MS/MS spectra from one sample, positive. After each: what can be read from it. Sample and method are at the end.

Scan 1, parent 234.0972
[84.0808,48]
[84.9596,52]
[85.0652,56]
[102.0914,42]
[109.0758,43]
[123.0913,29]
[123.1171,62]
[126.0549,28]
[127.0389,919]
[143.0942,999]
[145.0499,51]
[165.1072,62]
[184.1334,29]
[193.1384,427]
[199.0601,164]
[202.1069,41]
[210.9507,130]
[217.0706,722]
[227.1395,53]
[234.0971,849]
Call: The ion is C9H16NO6+. Elutes at 96 s.
Annotated peaks: m/z 85.0652 C5H9O+ loss of C4H7NO5 | m/z 127.0389 C6H7O3+ loss of C3H9NO3 | m/z 145.0499 C6H9O4+ loss of C3H7NO2 | m/z 199.0601 C9H11O5+ loss of H2O + NH3 | m/z 217.0706 C9H13O6+ loss of NH3 | m/z 234.0971 C9H16NO6+ precursor

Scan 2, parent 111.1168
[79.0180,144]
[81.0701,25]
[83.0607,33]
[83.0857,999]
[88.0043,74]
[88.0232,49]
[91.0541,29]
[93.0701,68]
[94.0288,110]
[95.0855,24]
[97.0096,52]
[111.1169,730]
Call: The ion is C8H15+. Elutes at 109 s.
Annotated peaks: m/z 83.0857 C6H11+ loss of C2H4 | m/z 111.1169 C8H15+ precursor

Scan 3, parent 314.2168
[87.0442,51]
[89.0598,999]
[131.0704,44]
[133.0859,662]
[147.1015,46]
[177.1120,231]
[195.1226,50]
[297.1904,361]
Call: Ion C13H32NO7+, likely [M+NH4]+ of C13H28O7; structure open. Likely class: Organooxygen compounds. Elutes at 109 s.
Annotated peaks: m/z 87.0442 C4H7O2+ | m/z 89.0598 C4H9O2+ | m/z 131.0704 C6H11O3+ loss of C7H21NO4 | m/z 133.0859 C6H13O3+ loss of C7H19NO4 | m/z 147.1015 C7H15O3+ loss of C6H17NO4 | m/z 195.1226 C8H19O5+ loss of C5H13NO2 | m/z 297.1904 C13H29O7+ loss of NH3
Ranked candidates for C13H28O7 [M+NH4]+: hexaethylene glycol monomethyl ether, COCCOCCOCCOCCOCCOCCO 0.30 | OCCCOCCOCCOCCOCCOCCO 0.25 | CC(O)COCCOCCOCCOCCOCCO 0.07 | other 0.38

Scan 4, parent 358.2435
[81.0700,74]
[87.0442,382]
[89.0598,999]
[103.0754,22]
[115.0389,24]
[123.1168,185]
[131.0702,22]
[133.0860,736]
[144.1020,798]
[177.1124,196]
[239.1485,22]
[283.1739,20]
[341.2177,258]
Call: The ion is C15H36NO8+. Elutes at 119 s.
Annotated peaks: m/z 81.0700 C6H9+ | m/z 87.0442 C4H7O2+ | m/z 89.0598 C4H9O2+ | m/z 123.1168 C9H15+ | m/z 133.0860 C6H13O3+ | m/z 177.1124 C8H17O4+ loss of C7H19NO4 | m/z 341.2177 C15H33O8+ loss of NH3

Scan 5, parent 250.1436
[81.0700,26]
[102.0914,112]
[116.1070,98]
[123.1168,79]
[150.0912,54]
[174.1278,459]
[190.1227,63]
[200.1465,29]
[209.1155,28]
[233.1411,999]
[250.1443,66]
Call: The ion is C14H20NO3+. Elutes at 123 s.
Annotated peaks: m/z 102.0914 C5H12NO+ loss of C9H8O2 | m/z 116.1070 C6H14NO+ loss of C8H6O2 | m/z 123.1168 C9H15+ loss of C5H5NO3 | m/z 150.0912 C9H12NO+ loss of C5H8O2 | m/z 174.1278 C12H16N+ loss of C2H4O3 | m/z 190.1227 C12H16NO+ loss of C2H4O2 | m/z 233.1411 C14H19NO2+• | m/z 250.1443 C14H20NO3+ precursor

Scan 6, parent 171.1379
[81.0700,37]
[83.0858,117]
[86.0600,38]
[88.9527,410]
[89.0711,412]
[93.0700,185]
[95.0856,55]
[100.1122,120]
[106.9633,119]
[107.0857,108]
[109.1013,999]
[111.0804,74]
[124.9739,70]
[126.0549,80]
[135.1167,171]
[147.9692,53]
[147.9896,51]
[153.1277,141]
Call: Ion C10H19O2+, likely [M+H]+ of C10H18O2; structure open. Likely class: Lactones. Elutes at 171 s.
Annotated peaks: m/z 83.0858 C6H11+ loss of C4H8O2 | m/z 93.0700 C7H9+ loss of C3H10O2 | m/z 95.0856 C7H11+ loss of C3H8O2 | m/z 107.0857 C8H11+ loss of C2H8O2 | m/z 109.1013 C8H13+ loss of C2H6O2 | m/z 111.0804 C7H11O+ loss of C3H8O | m/z 135.1167 C10H15+ loss of 2 H2O | m/z 153.1277 C10H17O+ loss of H2O

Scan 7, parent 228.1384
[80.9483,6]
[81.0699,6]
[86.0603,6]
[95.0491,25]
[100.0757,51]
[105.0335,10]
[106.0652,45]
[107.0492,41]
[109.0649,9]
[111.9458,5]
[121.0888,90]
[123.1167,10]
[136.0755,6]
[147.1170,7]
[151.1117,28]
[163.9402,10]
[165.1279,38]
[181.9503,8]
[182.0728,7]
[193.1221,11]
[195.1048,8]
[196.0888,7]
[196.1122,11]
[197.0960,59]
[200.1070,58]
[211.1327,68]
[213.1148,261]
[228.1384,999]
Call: The ion is C15H18NO+. Elutes at 189 s.
Annotated peaks: m/z 95.0491 C6H7O+ loss of C9H11N | m/z 100.0757 C5H10NO+ loss of C10H8 | m/z 106.0652 C7H8N+ loss of C8H10O | m/z 107.0492 C7H7O+ loss of C8H11N | m/z 121.0888 C8H11N+• | m/z 151.1117 C10H15O+ loss of C5H3N | m/z 196.1122 C14H14N+ loss of CH4O | m/z 197.0960 C14H13O+ loss of CH5N | m/z 200.1070 C13H14NO+ loss of C2H4 | m/z 213.1148 C14H15NO+• | m/z 228.1384 C15H18NO+ precursor

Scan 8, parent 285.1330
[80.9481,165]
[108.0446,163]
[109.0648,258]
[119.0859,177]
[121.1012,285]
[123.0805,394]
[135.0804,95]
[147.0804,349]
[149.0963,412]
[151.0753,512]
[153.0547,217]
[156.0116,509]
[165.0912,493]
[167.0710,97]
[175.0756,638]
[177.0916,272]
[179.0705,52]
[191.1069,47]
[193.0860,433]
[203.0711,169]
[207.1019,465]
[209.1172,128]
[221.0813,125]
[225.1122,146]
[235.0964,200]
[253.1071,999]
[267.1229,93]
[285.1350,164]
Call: Ion C14H21O6+, likely [M+H]+ of C14H20O6; structure open. Elutes at 223 s.
Annotated peaks: m/z 109.0648 C7H9O+ loss of C7H12O5 | m/z 119.0859 C9H11+ loss of C5H10O6 | m/z 121.1012 C9H13+ loss of C5H8O6 | m/z 123.0805 C8H11O+ loss of C6H10O5 | m/z 135.0804 C9H11O+ loss of C5H10O5 | m/z 147.0804 C10H11O+ loss of C4H10O5 | m/z 149.0963 C10H13O+ loss of C4H8O5 | m/z 151.0753 C9H11O2+ loss of C5H10O4 | m/z 153.0547 C8H9O3+ loss of C6H12O3 | m/z 165.0912 C10H13O2+ loss of C4H8O4 | m/z 167.0710 C9H11O3+ loss of C5H10O3 | m/z 175.0756 C11H11O2+ loss of C3H10O4 | m/z 177.0916 C11H13O2+ loss of C3H8O4 | m/z 179.0705 C10H11O3+ loss of C4H10O3 | m/z 191.1069 C12H15O2+ loss of C2H6O4 | m/z 193.0860 C11H13O3+ loss of C3H8O3 | m/z 203.0711 C12H11O3+ loss of C2H10O3 | m/z 207.1019 C12H15O3+ loss of C2H6O3 | m/z 209.1172 C12H17O3+ loss of C2H4O3 | m/z 221.0813 C12H13O4+ loss of C2H8O2 | m/z 225.1122 C12H17O4+ loss of C2H4O2 | m/z 235.0964 C13H15O4+ loss of CH6O2 | m/z 253.1071 C13H17O5+ loss of CH4O | m/z 267.1229 C14H19O5+ loss of H2O | m/z 285.1350 C14H21O6+ precursor

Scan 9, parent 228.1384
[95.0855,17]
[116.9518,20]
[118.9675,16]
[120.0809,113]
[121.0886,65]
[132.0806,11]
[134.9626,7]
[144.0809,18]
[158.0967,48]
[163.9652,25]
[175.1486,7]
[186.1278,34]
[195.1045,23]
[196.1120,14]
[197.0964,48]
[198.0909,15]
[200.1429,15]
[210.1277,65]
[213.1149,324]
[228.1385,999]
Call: The ion is C15H18NO+. Elutes at 247 s.
Annotated peaks: m/z 95.0855 C7H11+ loss of C8H7NO | m/z 120.0809 C8H10N+ loss of C7H8O | m/z 121.0886 C8H11N+• | m/z 144.0809 C10H10N+ loss of C5H8O | m/z 158.0967 C11H12N+ loss of C4H6O | m/z 186.1278 C13H16N+ loss of C2H2O | m/z 196.1120 C14H14N+ loss of CH4O | m/z 197.0964 C14H13O+ loss of CH5N | m/z 198.0909 C13H12NO+ loss of C2H6 | m/z 200.1429 C14H18N+ loss of CO | m/z 210.1277 C15H16N+ loss of H2O | m/z 213.1149 C14H15NO+• | m/z 228.1385 C15H18NO+ precursor

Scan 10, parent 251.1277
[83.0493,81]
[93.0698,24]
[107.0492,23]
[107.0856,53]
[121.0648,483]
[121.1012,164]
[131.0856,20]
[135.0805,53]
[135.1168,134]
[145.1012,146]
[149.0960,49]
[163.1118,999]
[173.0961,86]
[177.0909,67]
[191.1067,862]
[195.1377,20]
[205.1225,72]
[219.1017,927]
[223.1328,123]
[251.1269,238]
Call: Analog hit: Genipin | COC(=O)C1=COC(O)C2C(CO)=CCC12 | [M+H-H2O]+ | delta +42.0470 | +C3H6. That gives C14H19O4+. Treat the relationship as a lead only. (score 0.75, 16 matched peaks). Elutes at 285 s.
Annotated peaks: m/z 93.0698 C7H9+ loss of C7H10O4 | m/z 107.0492 C7H7O+ loss of C7H12O3 | m/z 121.0648 C8H9O+ loss of C6H10O3 | m/z 121.1012 C9H13+ loss of C5H6O4 | m/z 135.0805 C9H11O+ loss of C5H8O3 | m/z 135.1168 C10H15+ loss of C4H4O4 | m/z 145.1012 C11H13+ loss of C3H6O4 | m/z 149.0960 C10H13O+ loss of C4H6O3 | m/z 163.1118 C11H15O+ loss of C3H4O3 | m/z 173.0961 C12H13O+ loss of C2H6O3 | m/z 191.1067 C12H15O2+ loss of C2H4O2 | m/z 205.1225 C13H17O2+ loss of CH2O2 | m/z 219.1017 C13H15O3+ loss of CH4O | m/z 223.1328 C13H19O3+ loss of CO | m/z 251.1269 C14H19O4+ precursor

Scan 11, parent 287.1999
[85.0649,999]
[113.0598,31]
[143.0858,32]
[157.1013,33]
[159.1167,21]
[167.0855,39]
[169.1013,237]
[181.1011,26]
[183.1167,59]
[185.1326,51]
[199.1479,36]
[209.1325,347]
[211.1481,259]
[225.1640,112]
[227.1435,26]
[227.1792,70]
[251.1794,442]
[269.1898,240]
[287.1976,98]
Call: The ion is C19H27O2+. Elutes at 300 s.
Annotated peaks: m/z 85.0649 C5H9O+ | m/z 169.1013 C13H13+ loss of C6H14O2 | m/z 183.1167 C14H15+ loss of C5H12O2 | m/z 185.1326 C14H17+ loss of C5H10O2 | m/z 209.1325 C16H17+ loss of C3H10O2 | m/z 211.1481 C16H19+ loss of C3H8O2 | m/z 225.1640 C17H21+ loss of C2H6O2 | m/z 227.1792 C17H23+ loss of C2H4O2 | m/z 251.1794 C19H23+ loss of 2 H2O | m/z 269.1898 C19H25O+ loss of H2O | m/z 287.1976 C19H27O2+ precursor

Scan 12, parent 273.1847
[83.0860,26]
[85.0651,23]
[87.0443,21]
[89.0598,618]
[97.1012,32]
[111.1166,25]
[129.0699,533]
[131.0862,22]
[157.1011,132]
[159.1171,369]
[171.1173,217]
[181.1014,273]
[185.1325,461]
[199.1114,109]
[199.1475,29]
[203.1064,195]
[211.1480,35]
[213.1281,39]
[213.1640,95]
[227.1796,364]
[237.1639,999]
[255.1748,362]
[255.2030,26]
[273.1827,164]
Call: The ion is C18H25O2+. Elutes at 322 s.
Annotated peaks: m/z 129.0699 C10H9+ loss of C8H16O2 | m/z 157.1011 C12H13+ loss of C6H12O2 | m/z 159.1171 C12H15+ loss of C6H10O2 | m/z 171.1173 C13H15+ loss of C5H10O2 | m/z 185.1325 C14H17+ loss of C4H8O2 | m/z 199.1114 C14H15O+ loss of C4H10O | m/z 203.1064 C13H15O2+ loss of C5H10 | m/z 213.1640 C16H21+ loss of C2H4O2 | m/z 227.1796 C17H23+ loss of CH2O2 | m/z 237.1639 C18H21+ loss of 2 H2O | m/z 255.1748 C18H23O+ loss of H2O | m/z 273.1827 C18H25O2+ precursor

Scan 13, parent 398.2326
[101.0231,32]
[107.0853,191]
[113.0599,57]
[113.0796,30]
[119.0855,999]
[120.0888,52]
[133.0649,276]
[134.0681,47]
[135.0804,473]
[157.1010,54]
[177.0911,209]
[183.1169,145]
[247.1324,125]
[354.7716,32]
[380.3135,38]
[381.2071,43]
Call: The ion is C24H32NO4+. Elutes at 343 s.
Annotated peaks: m/z 107.0853 C8H11+ | m/z 113.0599 C6H9O2+ | m/z 119.0855 C9H11+ | m/z 133.0649 C9H9O+ | m/z 135.0804 C9H11O+ | m/z 157.1010 C12H13+ | m/z 177.0911 C11H13O2+ | m/z 183.1169 C14H15+ | m/z 247.1324 C15H19O3+ loss of C9H13NO | m/z 381.2071 C24H29O4+ loss of NH3

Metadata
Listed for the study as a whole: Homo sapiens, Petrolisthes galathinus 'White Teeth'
MS platform: Q Exactive
Run details: method: C18 reverse phase, ESI positive, Q Exactive; extract: methanol-water (1:1)
Study: phase2 1000 teeth
Tags: Teeth, Stains
